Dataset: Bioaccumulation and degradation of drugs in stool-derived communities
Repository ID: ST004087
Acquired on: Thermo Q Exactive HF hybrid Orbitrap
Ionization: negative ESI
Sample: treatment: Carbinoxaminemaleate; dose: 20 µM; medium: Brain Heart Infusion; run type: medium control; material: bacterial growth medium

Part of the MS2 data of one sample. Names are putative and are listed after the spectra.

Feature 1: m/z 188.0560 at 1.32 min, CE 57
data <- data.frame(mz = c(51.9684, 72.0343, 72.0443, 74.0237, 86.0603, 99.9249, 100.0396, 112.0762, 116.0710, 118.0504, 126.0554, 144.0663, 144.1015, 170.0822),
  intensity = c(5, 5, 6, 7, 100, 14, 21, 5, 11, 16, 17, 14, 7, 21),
  annotation = c(NA, NA, "C3H6NO- loss of C4H4O4", "C2H4NO2- loss of C5H6O3", "C4H8NO- loss of C3H2O4", NA, "C4H6NO2- loss of C3H4O3", NA, "C5H10NO2- loss of C2O3", "C4H8NO3- loss of C3H2O2", "C6H8NO2- loss of CH2O3", "C6H10NO3- loss of CO2", NA, NA))
Feature 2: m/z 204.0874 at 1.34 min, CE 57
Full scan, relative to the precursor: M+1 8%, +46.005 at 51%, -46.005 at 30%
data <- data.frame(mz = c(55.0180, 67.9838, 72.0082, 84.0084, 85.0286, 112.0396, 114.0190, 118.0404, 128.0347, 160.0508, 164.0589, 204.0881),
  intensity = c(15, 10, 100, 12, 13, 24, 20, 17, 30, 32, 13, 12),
  annotation = c("C3H3O- loss of C5H11NO4", NA, "C2H2NO2- loss of C6H12O3", "C3H2NO2- loss of C5H12O3", "C4H5O2- loss of C4H9NO3", "C5H6NO2- loss of C3H8O3", "C4H4NO3- loss of C4H10O2", NA, "C5H6NO3- loss of C3H8O2", NA, NA, "C8H14NO5- precursor"))
Feature 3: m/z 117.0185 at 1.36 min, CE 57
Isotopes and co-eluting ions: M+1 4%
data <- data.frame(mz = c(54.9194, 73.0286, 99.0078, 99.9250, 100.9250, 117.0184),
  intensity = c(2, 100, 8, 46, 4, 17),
  annotation = c(NA, "C3H5O2- loss of CO2", "C4H3O3- loss of H2O", NA, NA, "C4H5O4- precursor"))

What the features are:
1 (188.0560): Ion formula C7H10NO5-; adduct and structure open. Likely class: Carboxylic acids and derivatives.
2 (204.0874): Ion formula C8H14NO5-; adduct and structure open.
3 (117.0185): Ion C4H5O4-, likely [M-H]- of C4H6O4; structure open.
Possible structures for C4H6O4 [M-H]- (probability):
Succinic acid, O=C(O)CCC(=O)O: 0.38
something else: 0.62
